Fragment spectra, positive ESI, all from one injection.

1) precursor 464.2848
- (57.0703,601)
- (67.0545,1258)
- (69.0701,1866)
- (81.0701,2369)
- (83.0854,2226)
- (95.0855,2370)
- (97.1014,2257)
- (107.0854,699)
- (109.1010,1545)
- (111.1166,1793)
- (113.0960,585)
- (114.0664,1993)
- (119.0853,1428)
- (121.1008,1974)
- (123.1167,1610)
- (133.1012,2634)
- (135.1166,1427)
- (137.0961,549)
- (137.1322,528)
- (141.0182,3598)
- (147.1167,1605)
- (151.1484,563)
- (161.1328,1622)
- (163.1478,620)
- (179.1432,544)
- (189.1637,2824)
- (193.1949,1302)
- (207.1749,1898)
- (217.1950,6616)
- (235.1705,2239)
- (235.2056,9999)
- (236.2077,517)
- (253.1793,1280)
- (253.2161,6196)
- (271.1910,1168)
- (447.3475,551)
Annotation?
C22H42NO9+; most likely C22H38O9 as [M+NH4]+. No structure assigned. (p = 0.92). Eluted at 4.7 min.
Peak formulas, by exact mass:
  57.0703 C4H9+
  67.0545 C5H7+
  69.0701 C5H9+
  81.0701 C6H9+
  83.0854 C6H11+
  95.0855 C7H11+
  97.1014 C7H13+
  107.0854 C8H11+
  109.1010 C8H13+
  111.1166 C8H15+
  113.0960 C7H13O+
  119.0853 C9H11+
  121.1008 C9H13+
  123.1167 C9H15+
  133.1012 C10H13+
  135.1166 C10H15+
  137.0961 C9H13O+
  137.1322 C10H17+
  141.0182 C6H5O4+
  147.1167 C11H15+
  151.1484 C11H19+
  161.1328 C12H17+
  163.1478 C12H19+
  179.1432 C12H19O+
  189.1637 C14H21+
  193.1949 C14H25+
  207.1749 C14H23O+
  217.1950 C16H25+
  235.2056 C16H27O+
  253.1793 C15H25O3+
  253.2161 C16H29O2+
  271.1910 C15H27O4+ (loss of C7H15NO5)

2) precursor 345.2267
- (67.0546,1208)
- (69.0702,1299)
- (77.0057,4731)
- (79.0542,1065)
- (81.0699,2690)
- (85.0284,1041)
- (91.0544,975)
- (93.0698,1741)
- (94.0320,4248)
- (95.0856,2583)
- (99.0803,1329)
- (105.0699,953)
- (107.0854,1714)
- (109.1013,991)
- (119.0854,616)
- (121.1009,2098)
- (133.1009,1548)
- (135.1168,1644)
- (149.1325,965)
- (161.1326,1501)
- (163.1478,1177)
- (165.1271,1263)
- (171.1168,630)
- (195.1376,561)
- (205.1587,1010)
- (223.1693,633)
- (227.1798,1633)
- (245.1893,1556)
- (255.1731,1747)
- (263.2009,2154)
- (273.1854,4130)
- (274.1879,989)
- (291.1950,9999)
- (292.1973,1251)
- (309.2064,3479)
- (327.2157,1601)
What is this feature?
C18H33O6+; most likely C18H32O6 as [M+H]+. No structure assigned. (p = 0.93). Eluted at 4.8 min.
Peak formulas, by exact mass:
  67.0546 C5H7+
  69.0702 C5H9+
  79.0542 C6H7+
  81.0699 C6H9+
  85.0284 C4H5O2+
  91.0544 C7H7+
  93.0698 C7H9+
  95.0856 C7H11+
  99.0803 C6H11O+
  105.0699 C8H9+
  107.0854 C8H11+
  109.1013 C8H13+
  119.0854 C9H11+
  121.1009 C9H13+
  133.1009 C10H13+
  135.1168 C10H15+
  149.1325 C11H17+ (loss of C7H16O6)
  161.1326 C12H17+ (loss of C6H16O6)
  163.1478 C12H19+ (loss of C6H14O6)
  165.1271 C11H17O+ (loss of C7H16O5)
  171.1168 C13H15+ (loss of C5H18O6)
  195.1376 C12H19O2+ (loss of C6H14O4)
  223.1693 C14H23O2+ (loss of C4H10O4)
  227.1798 C17H23+ (loss of CH10O6)
  245.1893 C17H25O+ (loss of CH8O5)
  255.1731 C18H23O+ (loss of H10O5)
  263.2009 C17H27O2+ (loss of CH6O4)
  273.1854 C18H25O2+ (loss of H8O4)
  291.1950 C18H27O3+ (loss of 3 H2O)
  309.2064 C18H29O4+ (loss of 2 H2O)
  327.2157 C18H31O5+ (loss of H2O)
Candidates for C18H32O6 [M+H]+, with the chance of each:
  7% FA 18:2+4O, CCC(O)C1CC(O)C(C=CC(O)CCCCCCCC(=O)O)O1
  5% delta14-9-PhytoF, CCC(O)C=CC(O)C1CC(O)C(CCCCCCCC(=O)O)O1
  88% something else

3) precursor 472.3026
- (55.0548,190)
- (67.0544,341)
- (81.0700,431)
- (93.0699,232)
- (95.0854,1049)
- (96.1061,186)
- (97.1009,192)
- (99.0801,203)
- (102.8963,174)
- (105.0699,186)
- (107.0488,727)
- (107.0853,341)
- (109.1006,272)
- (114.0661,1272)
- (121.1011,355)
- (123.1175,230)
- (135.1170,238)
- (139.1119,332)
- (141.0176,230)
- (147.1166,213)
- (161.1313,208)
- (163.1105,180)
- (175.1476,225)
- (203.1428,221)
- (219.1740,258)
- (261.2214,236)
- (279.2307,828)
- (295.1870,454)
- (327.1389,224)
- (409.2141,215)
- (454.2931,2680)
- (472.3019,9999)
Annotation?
C26H43NNaO5+; most likely C26H43NO5 as [M+Na]+. No structure assigned. (p = 0.92). Eluted at 4.8 min.
Peak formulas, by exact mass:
  55.0548 C4H7+
  67.0544 C5H7+
  81.0700 C6H9+
  93.0699 C7H9+
  95.0854 C7H11+
  97.1009 C7H13+
  99.0801 C6H11O+
  105.0699 C8H9+
  107.0488 C7H7O+
  107.0853 C8H11+
  109.1006 C8H13+
  121.1011 C9H13+
  123.1175 C9H15+
  135.1170 C10H15+
  139.1119 C9H15O+
  141.0176 C6H5O4+
  147.1166 C11H15+
  175.1476 C13H19+
  203.1428 C14H19O+
  219.1740 C15H23O+
  261.2214 C18H29O+
  295.1870 C15H28NaO4+ (loss of C11H15NO)
  454.2931 C26H41NNaO4+ (loss of H2O)
  472.3019 precursor

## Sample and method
Species: Homo sapiens
Mass spectrometer: Q Exactive
Study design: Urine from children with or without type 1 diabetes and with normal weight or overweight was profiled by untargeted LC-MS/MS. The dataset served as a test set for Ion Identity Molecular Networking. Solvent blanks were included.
Run details: material: urine; method: C18 RP-UHPLC, positive mode, Q Exactive; clinical group: no diabetes, overweight
Title: IIN - Seed Urine Data
Tags: Urine, Diabetes, Human
